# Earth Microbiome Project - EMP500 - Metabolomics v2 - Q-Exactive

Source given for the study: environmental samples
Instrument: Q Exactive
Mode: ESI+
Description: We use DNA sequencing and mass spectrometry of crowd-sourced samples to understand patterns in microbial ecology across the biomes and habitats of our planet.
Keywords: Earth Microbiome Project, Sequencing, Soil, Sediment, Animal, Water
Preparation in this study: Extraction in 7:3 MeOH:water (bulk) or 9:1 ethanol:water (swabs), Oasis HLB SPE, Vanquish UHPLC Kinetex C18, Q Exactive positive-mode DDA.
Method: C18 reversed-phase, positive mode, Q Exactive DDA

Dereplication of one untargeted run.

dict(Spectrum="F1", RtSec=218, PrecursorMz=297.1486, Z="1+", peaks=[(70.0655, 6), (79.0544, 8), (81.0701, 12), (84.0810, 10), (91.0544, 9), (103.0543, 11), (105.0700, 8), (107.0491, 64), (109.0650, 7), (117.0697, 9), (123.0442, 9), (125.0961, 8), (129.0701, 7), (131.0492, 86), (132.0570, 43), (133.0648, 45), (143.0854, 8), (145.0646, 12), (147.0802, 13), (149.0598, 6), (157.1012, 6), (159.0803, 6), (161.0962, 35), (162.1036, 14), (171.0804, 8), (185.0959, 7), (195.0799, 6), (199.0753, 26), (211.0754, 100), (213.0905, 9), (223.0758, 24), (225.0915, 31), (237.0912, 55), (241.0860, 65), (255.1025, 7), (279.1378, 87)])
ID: The ion is C19H21O3+. Estimated probability 1.00.
Peaks: 79.0544 C6H7+; 81.0701 C6H9+; 91.0544 C7H7+; 103.0543 C8H7+; 105.0700 C8H9+; 107.0491 C7H7O+; 109.0650 C7H9O+; 117.0697 C9H9+; 123.0442 C7H7O2+; 125.0961 C8H13O+; 129.0701 C10H9+; 131.0492 C9H7O+; 132.0570 C9H8O+•; 133.0648 C9H9O+; 143.0854 C11H11+; 145.0646 C10H9O+; 147.0802 C10H11O+; 149.0598 C9H9O2+; 157.1012 C12H13+; 159.0803 C11H11O+; 161.0962 C11H13O+; 162.1036 C11H14O+•; 171.0804 C12H11O+; 185.0959 C13H13O+; 195.0799 C14H11O+; 199.0753 C13H11O2+ (loss of C6H10O); 211.0754 C14H11O2+ (loss of C5H10O); 213.0905 C14H13O2+ (loss of C5H8O); 223.0758 C15H11O2+ (loss of C4H10O); 225.0915 C15H13O2+ (loss of C4H8O); 237.0912 C16H13O2+ (loss of C3H8O); 241.0860 C15H13O3+ (loss of C4H8); 279.1378 C19H19O2+ (loss of H2O)

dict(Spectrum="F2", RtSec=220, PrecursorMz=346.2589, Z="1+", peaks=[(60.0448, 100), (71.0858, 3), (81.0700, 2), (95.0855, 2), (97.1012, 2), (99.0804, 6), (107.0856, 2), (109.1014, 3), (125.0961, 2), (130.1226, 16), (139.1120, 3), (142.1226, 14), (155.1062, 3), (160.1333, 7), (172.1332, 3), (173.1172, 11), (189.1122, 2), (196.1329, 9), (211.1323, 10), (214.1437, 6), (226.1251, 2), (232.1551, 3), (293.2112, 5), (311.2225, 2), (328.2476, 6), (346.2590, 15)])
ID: The ion is C18H36NO5+. This ion alone may not settle the call. Estimated probability 0.93.
Peaks: 60.0448 C2H6NO+; 99.0804 C6H11O+; 130.1226 C7H16NO+; 142.1226 C8H16NO+; 160.1333 C8H18NO2+; 173.1172 C9H17O3+; 214.1437 C11H20NO3+; 293.2112 C18H29O3+ (loss of 2 H2O + NH3); 328.2476 C18H34NO4+ (loss of H2O); 346.2590 precursor

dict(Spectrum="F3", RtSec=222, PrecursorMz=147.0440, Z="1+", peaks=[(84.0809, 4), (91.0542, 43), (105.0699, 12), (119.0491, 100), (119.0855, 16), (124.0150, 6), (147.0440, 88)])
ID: The ion is C9H7O2+. Estimated probability 1.00.
Peaks: 91.0542 C7H7+ (loss of C2O2); 119.0491 C8H7O+ (loss of CO); 147.0440 precursor

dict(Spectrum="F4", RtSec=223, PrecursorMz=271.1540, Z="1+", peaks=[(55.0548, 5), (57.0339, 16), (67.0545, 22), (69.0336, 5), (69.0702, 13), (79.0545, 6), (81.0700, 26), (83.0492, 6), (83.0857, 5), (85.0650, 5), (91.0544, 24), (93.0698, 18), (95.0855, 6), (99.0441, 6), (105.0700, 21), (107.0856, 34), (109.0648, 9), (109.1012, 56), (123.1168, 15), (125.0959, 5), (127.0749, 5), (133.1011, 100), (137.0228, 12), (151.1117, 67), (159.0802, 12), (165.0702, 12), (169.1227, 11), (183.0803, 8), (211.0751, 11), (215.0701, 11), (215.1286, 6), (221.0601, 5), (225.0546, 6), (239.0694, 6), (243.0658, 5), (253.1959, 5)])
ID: The ion is C14H23O5+. Estimated probability 0.99.
Peaks: 55.0548 C4H7+; 57.0339 C3H5O+; 67.0545 C5H7+; 69.0336 C4H5O+; 69.0702 C5H9+; 79.0545 C6H7+; 81.0700 C6H9+; 83.0492 C5H7O+; 83.0857 C6H11+; 85.0650 C5H9O+; 91.0544 C7H7+; 93.0698 C7H9+; 95.0855 C7H11+; 99.0441 C5H7O2+; 105.0700 C8H9+; 107.0856 C8H11+; 109.0648 C7H9O+; 109.1012 C8H13+; 123.1168 C9H15+; 125.0959 C8H13O+; 127.0749 C7H11O2+; 133.1011 C10H13+; 137.0228 C7H5O3+; 151.1117 C10H15O+; 159.0802 C11H11O+; 169.1227 C10H17O2+; 183.0803 C13H11O+ (loss of CH12O4); 215.1286 C11H19O4+ (loss of C3H4O)

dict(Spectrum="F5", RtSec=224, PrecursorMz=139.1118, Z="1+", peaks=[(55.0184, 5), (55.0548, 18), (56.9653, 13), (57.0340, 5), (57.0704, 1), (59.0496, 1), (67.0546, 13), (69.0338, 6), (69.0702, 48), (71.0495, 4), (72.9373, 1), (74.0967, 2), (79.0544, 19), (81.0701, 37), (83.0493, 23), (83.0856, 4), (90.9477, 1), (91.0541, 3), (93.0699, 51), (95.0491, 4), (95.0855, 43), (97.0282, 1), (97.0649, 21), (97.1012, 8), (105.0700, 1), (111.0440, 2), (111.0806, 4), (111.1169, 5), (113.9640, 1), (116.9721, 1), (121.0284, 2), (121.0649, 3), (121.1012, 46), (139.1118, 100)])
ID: The ion is C9H15O+. Estimated probability 1.00.
Peaks: 55.0184 C3H3O+ (loss of C6H12); 55.0548 C4H7+ (loss of C5H8O); 57.0340 C3H5O+ (loss of C6H10); 67.0546 C5H7+ (loss of C4H8O); 69.0338 C4H5O+ (loss of C5H10); 69.0702 C5H9+ (loss of C4H6O); 71.0495 C4H7O+ (loss of C5H8); 79.0544 C6H7+ (loss of C3H8O); 81.0701 C6H9+ (loss of C3H6O); 83.0493 C5H7O+ (loss of C4H8); 83.0856 C6H11+ (loss of C3H4O); 91.0541 C7H7+ (loss of C2H8O); 93.0699 C7H9+ (loss of C2H6O); 95.0491 C6H7O+ (loss of C3H8); 95.0855 C7H11+ (loss of C2H4O); 97.0649 C6H9O+ (loss of C3H6); 97.1012 C7H13+ (loss of C2H2O); 111.0806 C7H11O+ (loss of C2H4); 111.1169 C8H15+ (loss of CO); 139.1118 precursor

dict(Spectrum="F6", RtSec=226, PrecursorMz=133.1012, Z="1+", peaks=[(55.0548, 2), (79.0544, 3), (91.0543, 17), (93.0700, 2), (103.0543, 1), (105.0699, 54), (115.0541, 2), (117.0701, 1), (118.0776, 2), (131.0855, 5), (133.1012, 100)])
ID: The ion is C10H13+. Estimated probability 1.00.
Peaks: 79.0544 C6H7+ (loss of C4H6); 91.0543 C7H7+ (loss of C3H6); 105.0699 C8H9+ (loss of C2H4); 133.1012 precursor

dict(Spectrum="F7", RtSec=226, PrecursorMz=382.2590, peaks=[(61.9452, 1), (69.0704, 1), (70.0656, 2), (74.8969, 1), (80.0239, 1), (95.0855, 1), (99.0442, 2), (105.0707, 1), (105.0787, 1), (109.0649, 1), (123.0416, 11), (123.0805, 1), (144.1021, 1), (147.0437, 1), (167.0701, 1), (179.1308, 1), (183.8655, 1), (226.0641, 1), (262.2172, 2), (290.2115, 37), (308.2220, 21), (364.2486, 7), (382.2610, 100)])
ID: No annotation.

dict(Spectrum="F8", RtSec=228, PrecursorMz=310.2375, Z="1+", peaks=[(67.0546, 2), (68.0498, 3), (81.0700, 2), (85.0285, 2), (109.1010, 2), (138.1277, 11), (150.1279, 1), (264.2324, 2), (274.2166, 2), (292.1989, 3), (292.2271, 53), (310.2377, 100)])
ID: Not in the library, but it fragments like FA 18:3;O2 offset by -0.9840 = +HN -O. Likely C18H31NO3, observed as [M+H]+. The scaffold is a hypothesis.
Peaks: 81.0700 C6H9+; 109.1010 C8H13+; 150.1279 C10H16N+; 264.2324 C17H30NO+ (loss of CH2O2); 274.2166 C18H28NO+ (loss of 2 H2O); 292.2271 C18H30NO2+ (loss of H2O); 310.2377 precursor

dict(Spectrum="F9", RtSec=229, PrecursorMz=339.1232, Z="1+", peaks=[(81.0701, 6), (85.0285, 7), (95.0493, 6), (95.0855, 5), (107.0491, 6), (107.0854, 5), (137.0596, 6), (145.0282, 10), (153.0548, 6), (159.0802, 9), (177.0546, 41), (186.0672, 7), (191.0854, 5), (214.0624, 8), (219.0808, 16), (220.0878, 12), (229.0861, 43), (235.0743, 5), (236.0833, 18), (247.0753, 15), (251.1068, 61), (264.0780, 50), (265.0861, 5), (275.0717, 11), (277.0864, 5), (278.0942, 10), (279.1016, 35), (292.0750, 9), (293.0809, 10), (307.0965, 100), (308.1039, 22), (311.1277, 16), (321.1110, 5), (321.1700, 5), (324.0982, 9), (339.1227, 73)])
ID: The ion is C20H19O5+. Estimated probability 1.00.
Peaks: 81.0701 C6H9+; 85.0285 C4H5O2+; 95.0493 C6H7O+; 95.0855 C7H11+; 107.0491 C7H7O+; 107.0854 C8H11+; 137.0596 C8H9O2+; 145.0282 C9H5O2+; 153.0548 C8H9O3+; 159.0802 C11H11O+; 177.0546 C10H9O3+; 191.0854 C15H11+; 219.0808 C16H11O+; 220.0878 C16H12O+•; 229.0861 C14H13O3+; 235.0743 C16H11O2+; 236.0833 C16H12O2+•; 247.0753 C17H11O2+ (loss of C3H8O3); 251.1068 C17H15O2+ (loss of C3H4O3); 264.0780 C17H12O3+•; 265.0861 C17H13O3+ (loss of C3H6O2); 277.0864 C18H13O3+ (loss of C2H6O2); 279.1016 C18H15O3+ (loss of C2H4O2); 293.0809 C18H13O4+ (loss of C2H6O); 307.0965 C19H15O4+ (loss of CH4O); 308.1039 C19H16O4+•; 311.1277 C19H19O4+ (loss of CO); 339.1227 precursor

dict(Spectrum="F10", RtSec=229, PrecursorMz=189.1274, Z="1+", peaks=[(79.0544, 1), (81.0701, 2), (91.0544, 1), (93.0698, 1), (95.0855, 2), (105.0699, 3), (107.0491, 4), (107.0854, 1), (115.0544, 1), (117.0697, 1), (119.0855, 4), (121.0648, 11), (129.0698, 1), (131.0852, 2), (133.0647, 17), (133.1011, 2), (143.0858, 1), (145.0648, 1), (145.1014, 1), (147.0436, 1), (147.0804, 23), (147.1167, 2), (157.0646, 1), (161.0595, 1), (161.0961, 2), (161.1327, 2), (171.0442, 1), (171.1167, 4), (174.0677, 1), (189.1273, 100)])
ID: The ion is C13H17O+. Estimated probability 1.00.
Peaks: 81.0701 C6H9+; 91.0544 C7H7+ (loss of C6H10O); 95.0855 C7H11+ (loss of C6H6O); 105.0699 C8H9+ (loss of C5H8O); 107.0491 C7H7O+ (loss of C6H10); 119.0855 C9H11+ (loss of C4H6O); 121.0648 C8H9O+ (loss of C5H8); 129.0698 C10H9+ (loss of C3H8O); 131.0852 C10H11+ (loss of C3H6O); 133.0647 C9H9O+ (loss of C4H8); 133.1011 C10H13+ (loss of C3H4O); 143.0858 C11H11+ (loss of C2H6O); 145.1014 C11H13+ (loss of C2H4O); 147.0804 C10H11O+ (loss of C3H6); 147.1167 C11H15+ (loss of C2H2O); 161.0961 C11H13O+ (loss of C2H4); 161.1327 C12H17+ (loss of CO); 171.1167 C13H15+ (loss of H2O); 189.1273 precursor

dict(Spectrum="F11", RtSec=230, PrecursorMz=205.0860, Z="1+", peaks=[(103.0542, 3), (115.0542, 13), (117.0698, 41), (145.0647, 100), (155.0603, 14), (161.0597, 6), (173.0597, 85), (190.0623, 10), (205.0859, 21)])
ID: Level 3: related to the [M+H-H2O]+ ion of Sinapyl alcohol, COc1cc(C=CCO)cc(OC)c1O, with +C (+12.0000 Da). Ion formula C12H13O3+. Treat the relationship as a lead only.
Peaks: 103.0542 C8H7+; 115.0542 C9H7+ (loss of C3H6O3); 117.0698 C9H9+ (loss of C3H4O3); 145.0647 C10H9O+ (loss of C2H4O2); 161.0597 C10H9O2+ (loss of C2H4O); 173.0597 C11H9O2+ (loss of CH4O); 205.0859 precursor

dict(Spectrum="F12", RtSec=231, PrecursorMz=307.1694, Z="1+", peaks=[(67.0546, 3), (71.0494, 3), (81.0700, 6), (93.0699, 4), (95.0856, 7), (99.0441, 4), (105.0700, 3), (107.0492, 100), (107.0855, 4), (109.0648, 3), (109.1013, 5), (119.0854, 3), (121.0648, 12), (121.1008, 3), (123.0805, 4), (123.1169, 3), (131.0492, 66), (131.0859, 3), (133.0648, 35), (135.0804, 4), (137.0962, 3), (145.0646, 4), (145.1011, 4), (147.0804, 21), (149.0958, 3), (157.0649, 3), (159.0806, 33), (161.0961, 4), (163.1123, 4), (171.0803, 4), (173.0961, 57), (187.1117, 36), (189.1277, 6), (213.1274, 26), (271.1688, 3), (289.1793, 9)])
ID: The ion is C21H23O2+. Estimated probability 0.98.
Peaks: 81.0700 C6H9+; 93.0699 C7H9+; 95.0856 C7H11+; 99.0441 C5H7O2+; 107.0492 C7H7O+; 109.1013 C8H13+; 121.0648 C8H9O+; 123.0805 C8H11O+; 131.0492 C9H7O+; 133.0648 C9H9O+; 147.0804 C10H11O+; 159.0806 C11H11O+; 161.0961 C11H13O+; 171.0803 C12H11O+; 173.0961 C12H13O+; 187.1117 C13H15O+; 189.1277 C13H17O+; 213.1274 C15H17O+ (loss of C6H6O)

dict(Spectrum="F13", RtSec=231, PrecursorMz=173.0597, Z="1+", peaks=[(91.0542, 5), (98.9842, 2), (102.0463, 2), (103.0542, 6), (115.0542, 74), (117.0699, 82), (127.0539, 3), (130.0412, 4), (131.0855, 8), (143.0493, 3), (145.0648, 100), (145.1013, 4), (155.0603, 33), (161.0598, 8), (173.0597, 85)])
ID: The ion is C11H9O2+. Estimated probability 1.00.
Peaks: 91.0542 C7H7+ (loss of C4H2O2); 103.0542 C8H7+ (loss of C3H2O2); 115.0542 C9H7+ (loss of C2H2O2); 117.0699 C9H9+ (loss of C2O2); 145.0648 C10H9O+ (loss of CO)

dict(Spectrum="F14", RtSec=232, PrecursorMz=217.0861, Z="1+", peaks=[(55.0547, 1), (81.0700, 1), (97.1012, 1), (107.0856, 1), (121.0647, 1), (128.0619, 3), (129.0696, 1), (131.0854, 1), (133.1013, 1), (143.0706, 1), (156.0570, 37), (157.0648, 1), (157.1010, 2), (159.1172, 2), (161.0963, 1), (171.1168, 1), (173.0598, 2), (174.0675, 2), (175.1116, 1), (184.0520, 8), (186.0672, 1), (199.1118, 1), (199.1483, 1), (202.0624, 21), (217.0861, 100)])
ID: The ion is C13H13O3+. Estimated probability 1.00.
Peaks: 156.0570 C11H8O+•; 173.0598 C11H9O2+ (loss of C2H4O); 184.0520 C12H8O2+•; 202.0624 C12H10O3+•; 217.0861 precursor

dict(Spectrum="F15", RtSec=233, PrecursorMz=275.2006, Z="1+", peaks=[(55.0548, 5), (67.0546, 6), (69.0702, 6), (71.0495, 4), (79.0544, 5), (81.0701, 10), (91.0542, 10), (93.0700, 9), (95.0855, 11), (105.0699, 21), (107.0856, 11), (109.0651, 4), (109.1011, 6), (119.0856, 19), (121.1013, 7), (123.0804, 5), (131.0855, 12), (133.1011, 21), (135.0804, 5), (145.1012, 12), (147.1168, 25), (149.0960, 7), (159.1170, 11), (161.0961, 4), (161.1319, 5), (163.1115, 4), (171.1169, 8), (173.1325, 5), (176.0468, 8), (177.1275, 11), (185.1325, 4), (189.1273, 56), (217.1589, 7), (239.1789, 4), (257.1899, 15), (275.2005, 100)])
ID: The ion is C18H27O2+. Estimated probability 1.00.
Peaks: 55.0548 C4H7+; 67.0546 C5H7+; 69.0702 C5H9+; 71.0495 C4H7O+; 79.0544 C6H7+; 81.0701 C6H9+; 91.0542 C7H7+; 93.0700 C7H9+; 95.0855 C7H11+; 105.0699 C8H9+; 107.0856 C8H11+; 109.0651 C7H9O+; 109.1011 C8H13+; 119.0856 C9H11+; 123.0804 C8H11O+; 131.0855 C10H11+; 133.1011 C10H13+; 135.0804 C9H11O+; 145.1012 C11H13+; 147.1168 C11H15+; 149.0960 C10H13O+; 159.1170 C12H15+; 161.0961 C11H13O+; 161.1319 C12H17+; 163.1115 C11H15O+; 171.1169 C13H15+; 173.1325 C13H17+; 177.1275 C12H17O+ (loss of C6H10O); 185.1325 C14H17+ (loss of C4H10O2); 189.1273 C13H17O+ (loss of C5H10O); 217.1589 C15H21O+ (loss of C3H6O); 239.1789 C18H23+ (loss of 2 H2O); 257.1899 C18H25O+ (loss of H2O); 275.2005 precursor

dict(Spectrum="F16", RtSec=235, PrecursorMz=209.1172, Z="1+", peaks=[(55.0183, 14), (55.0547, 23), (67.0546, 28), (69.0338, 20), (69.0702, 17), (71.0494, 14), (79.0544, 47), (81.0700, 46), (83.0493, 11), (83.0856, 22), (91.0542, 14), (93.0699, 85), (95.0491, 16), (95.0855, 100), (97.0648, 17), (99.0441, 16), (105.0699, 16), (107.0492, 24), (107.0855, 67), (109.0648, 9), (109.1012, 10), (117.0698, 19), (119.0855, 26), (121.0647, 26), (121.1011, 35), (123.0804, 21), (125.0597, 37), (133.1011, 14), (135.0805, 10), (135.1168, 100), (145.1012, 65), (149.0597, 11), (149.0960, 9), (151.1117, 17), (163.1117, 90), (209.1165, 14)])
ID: The ion is C12H17O3+. Estimated probability 1.00.
Peaks: 55.0183 C3H3O+; 55.0547 C4H7+; 67.0546 C5H7+; 69.0338 C4H5O+; 69.0702 C5H9+; 71.0494 C4H7O+; 79.0544 C6H7+; 81.0700 C6H9+; 83.0493 C5H7O+; 83.0856 C6H11+; 91.0542 C7H7+; 93.0699 C7H9+; 95.0491 C6H7O+; 95.0855 C7H11+; 97.0648 C6H9O+; 99.0441 C5H7O2+; 105.0699 C8H9+; 107.0492 C7H7O+; 107.0855 C8H11+; 109.0648 C7H9O+; 109.1012 C8H13+; 117.0698 C9H9+ (loss of C3H8O3); 119.0855 C9H11+ (loss of C3H6O3); 121.0647 C8H9O+ (loss of C4H8O2); 123.0804 C8H11O+ (loss of C4H6O2); 125.0597 C7H9O2+ (loss of C5H8O); 133.1011 C10H13+ (loss of C2H4O3); 135.0805 C9H11O+ (loss of C3H6O2); 135.1168 C10H15+ (loss of C2H2O3); 145.1012 C11H13+ (loss of CH2O2 + H2O); 149.0597 C9H9O2+ (loss of C3H8O); 149.0960 C10H13O+ (loss of C2H4O2); 151.1117 C10H15O+ (loss of C2H2O2); 163.1117 C11H15O+ (loss of CH2O2); 209.1165 precursor

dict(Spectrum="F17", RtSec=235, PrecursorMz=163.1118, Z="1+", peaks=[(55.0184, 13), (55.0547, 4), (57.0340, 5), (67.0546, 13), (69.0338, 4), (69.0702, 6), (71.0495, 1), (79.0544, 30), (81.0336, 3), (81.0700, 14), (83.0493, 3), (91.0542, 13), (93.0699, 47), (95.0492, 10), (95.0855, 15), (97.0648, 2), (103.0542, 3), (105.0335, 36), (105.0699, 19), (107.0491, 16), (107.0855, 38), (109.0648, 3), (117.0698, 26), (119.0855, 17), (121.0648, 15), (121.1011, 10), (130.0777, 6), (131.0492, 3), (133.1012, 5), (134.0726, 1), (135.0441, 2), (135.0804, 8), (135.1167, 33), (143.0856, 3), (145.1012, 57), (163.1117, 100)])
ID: The ion is C11H15O+. Estimated probability 1.00.
Peaks: 55.0184 C3H3O+; 55.0547 C4H7+; 57.0340 C3H5O+; 67.0546 C5H7+ (loss of C6H8O); 69.0338 C4H5O+ (loss of C7H10); 69.0702 C5H9+ (loss of C6H6O); 79.0544 C6H7+ (loss of C5H8O); 81.0336 C5H5O+ (loss of C6H10); 81.0700 C6H9+ (loss of C5H6O); 83.0493 C5H7O+ (loss of C6H8); 91.0542 C7H7+ (loss of C4H8O); 93.0699 C7H9+ (loss of C4H6O); 95.0492 C6H7O+ (loss of C5H8); 95.0855 C7H11+ (loss of C4H4O); 103.0542 C8H7+ (loss of C3H8O); 105.0335 C7H5O+ (loss of C4H10); 105.0699 C8H9+ (loss of C3H6O); 107.0491 C7H7O+ (loss of C4H8); 107.0855 C8H11+ (loss of C3H4O); 109.0648 C7H9O+ (loss of C4H6); 117.0698 C9H9+ (loss of C2H6O); 119.0855 C9H11+ (loss of C2H4O); 121.0648 C8H9O+ (loss of C3H6); 130.0777 C10H10+•; 133.1012 C10H13+ (loss of CH2O); 135.0804 C9H11O+ (loss of C2H4); 135.1167 C10H15+ (loss of CO); 145.1012 C11H13+ (loss of H2O); 163.1117 precursor

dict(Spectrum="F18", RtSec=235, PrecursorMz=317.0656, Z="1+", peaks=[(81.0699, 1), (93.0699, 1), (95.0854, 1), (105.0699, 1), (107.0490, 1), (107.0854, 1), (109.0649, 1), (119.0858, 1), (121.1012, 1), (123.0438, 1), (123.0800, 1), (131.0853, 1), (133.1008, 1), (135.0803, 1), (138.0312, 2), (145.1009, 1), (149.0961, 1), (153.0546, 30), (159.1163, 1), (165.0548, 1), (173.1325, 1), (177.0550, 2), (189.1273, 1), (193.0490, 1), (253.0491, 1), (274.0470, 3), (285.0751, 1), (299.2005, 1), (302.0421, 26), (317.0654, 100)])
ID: The ion is C16H13O7+. Estimated probability 1.00.
Peaks: 153.0546 C8H9O3+; 177.0550 C10H9O3+; 302.0421 C15H10O7+•; 317.0654 precursor
